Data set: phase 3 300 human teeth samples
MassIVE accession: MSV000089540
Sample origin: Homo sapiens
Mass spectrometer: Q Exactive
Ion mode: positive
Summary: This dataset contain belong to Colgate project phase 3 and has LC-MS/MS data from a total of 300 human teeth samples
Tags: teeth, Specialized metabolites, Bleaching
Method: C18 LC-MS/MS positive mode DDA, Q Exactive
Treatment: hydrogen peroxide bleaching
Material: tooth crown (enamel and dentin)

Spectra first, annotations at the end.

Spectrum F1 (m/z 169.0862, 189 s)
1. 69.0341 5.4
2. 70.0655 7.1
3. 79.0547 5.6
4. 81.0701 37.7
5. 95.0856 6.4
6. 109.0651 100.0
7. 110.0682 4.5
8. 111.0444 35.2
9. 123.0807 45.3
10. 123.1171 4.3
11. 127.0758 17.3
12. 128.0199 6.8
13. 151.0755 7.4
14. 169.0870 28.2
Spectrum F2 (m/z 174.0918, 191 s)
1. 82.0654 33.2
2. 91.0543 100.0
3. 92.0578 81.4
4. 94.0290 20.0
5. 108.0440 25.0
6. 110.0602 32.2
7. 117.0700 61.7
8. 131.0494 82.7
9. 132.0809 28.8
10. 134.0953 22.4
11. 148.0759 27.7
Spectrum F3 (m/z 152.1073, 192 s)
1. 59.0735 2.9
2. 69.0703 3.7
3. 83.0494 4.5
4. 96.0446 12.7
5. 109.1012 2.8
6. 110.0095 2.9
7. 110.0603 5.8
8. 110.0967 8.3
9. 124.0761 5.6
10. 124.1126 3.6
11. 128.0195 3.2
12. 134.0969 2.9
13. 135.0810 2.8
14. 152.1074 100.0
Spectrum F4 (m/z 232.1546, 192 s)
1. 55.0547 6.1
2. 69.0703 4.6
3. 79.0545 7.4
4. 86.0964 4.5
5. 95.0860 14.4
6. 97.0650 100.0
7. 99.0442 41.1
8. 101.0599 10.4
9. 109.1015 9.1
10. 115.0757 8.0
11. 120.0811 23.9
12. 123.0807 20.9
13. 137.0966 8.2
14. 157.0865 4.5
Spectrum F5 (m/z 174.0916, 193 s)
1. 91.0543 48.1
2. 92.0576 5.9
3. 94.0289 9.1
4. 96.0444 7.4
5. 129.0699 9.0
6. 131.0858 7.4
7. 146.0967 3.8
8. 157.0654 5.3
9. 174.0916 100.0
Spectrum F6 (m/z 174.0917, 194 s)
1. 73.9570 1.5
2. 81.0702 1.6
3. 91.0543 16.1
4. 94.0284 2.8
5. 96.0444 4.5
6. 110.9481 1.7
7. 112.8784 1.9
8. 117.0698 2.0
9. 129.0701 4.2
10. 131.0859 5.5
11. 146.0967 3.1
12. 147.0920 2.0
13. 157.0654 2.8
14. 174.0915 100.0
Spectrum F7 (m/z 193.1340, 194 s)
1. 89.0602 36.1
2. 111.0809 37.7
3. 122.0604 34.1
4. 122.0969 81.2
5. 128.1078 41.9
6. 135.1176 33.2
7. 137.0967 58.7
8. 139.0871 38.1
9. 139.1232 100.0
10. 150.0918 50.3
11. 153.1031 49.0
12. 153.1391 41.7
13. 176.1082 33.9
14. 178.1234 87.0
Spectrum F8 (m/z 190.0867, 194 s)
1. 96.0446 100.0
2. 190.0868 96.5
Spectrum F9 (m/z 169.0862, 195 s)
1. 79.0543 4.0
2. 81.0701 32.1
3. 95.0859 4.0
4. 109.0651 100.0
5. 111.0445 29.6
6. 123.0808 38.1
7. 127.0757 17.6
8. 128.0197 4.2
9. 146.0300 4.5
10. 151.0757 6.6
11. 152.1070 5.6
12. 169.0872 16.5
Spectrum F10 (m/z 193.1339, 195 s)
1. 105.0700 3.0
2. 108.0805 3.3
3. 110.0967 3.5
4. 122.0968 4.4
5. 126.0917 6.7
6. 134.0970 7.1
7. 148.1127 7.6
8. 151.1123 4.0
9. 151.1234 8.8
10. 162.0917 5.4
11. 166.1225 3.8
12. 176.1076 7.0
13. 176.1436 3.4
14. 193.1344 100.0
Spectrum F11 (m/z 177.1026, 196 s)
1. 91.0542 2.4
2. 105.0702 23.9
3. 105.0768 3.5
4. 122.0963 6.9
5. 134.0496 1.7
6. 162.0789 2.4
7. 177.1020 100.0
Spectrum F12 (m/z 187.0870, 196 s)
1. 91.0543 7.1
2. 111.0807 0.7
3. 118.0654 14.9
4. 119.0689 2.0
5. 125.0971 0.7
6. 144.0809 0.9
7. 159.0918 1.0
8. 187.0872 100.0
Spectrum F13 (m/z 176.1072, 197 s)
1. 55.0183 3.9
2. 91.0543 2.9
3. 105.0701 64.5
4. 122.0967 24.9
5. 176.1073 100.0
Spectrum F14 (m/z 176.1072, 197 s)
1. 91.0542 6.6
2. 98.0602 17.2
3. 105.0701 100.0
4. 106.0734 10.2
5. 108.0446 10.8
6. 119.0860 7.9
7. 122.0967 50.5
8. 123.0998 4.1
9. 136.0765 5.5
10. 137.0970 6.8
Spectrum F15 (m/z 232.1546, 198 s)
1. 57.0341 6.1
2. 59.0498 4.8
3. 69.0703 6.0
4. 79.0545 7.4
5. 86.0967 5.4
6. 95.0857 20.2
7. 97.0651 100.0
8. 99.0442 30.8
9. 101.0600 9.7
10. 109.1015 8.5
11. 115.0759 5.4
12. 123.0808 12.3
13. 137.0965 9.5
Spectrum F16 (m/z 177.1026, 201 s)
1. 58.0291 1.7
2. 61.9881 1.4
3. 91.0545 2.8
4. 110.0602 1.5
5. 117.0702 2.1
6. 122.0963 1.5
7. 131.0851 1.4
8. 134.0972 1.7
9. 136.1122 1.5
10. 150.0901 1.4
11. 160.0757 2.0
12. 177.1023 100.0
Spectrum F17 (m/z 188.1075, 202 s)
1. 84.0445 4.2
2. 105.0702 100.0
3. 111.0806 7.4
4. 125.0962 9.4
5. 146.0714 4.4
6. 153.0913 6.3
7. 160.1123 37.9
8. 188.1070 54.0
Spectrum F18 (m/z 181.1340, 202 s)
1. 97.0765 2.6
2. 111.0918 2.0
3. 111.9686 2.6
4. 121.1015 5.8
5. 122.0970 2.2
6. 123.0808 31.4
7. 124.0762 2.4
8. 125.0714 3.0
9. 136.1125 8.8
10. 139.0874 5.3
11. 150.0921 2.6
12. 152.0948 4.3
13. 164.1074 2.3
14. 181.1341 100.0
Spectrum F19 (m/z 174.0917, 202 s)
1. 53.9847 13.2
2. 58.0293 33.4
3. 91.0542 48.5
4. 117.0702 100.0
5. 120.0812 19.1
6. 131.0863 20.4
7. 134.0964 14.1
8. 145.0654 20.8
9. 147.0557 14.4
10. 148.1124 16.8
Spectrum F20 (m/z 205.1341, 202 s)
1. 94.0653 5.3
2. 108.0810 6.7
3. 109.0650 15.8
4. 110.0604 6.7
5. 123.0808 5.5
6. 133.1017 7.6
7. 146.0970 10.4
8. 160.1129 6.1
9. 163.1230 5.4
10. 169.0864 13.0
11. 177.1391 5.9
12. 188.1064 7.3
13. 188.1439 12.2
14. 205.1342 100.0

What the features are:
F1 (169.0862): The ion is C9H13O3+. Confidence 1.00.
F2 (174.0918): The ion is C11H12NO+. Confidence 0.97.
F3 (152.1073): The ion is C9H14NO+. Confidence 0.99.
F4 (232.1546): The ion is C11H22NO4+.
F5 (174.0916): The ion is C11H12NO+.
F6 (174.0917): The ion is C11H12NO+. Confidence 1.00.
F7 (193.1340): Tentative composition C11H17N2O+. Confidence 0.58.
F8 (190.0867): The ion is C11H12NO2+.
F9 (169.0862): The ion is C9H13O3+.
F10 (193.1339): Tentative composition C11H17N2O+. Confidence 0.88.
F11 (177.1026): The ion is C10H13N2O+. Confidence 0.99.
F12 (187.0870): Tentative composition C11H11N2O+. Confidence 0.83.
F13 (176.1072): The ion is C11H14NO+.
F14 (176.1072): The ion is C11H14NO+.
F15 (232.1546): Likely formula C11H18O4 ([M+NH4]+, ion C11H22NO4+).
F16 (177.1026): The ion is C10H13N2O+. Confidence 1.00.
Structure candidates for C10H14N2O2 [M+H-H2O]+, most likely first: Solriamfetol, NC(=O)OCC(N)Cc1ccccc1: 0.30; none of these: 0.70
F17 (188.1075): The ion is C12H14NO+.
F18 (181.1340): The ion is C10H17N2O+. Confidence 1.00.
F19 (174.0917): The ion is C11H12NO+.
F20 (205.1341): The ion is C12H17N2O+.
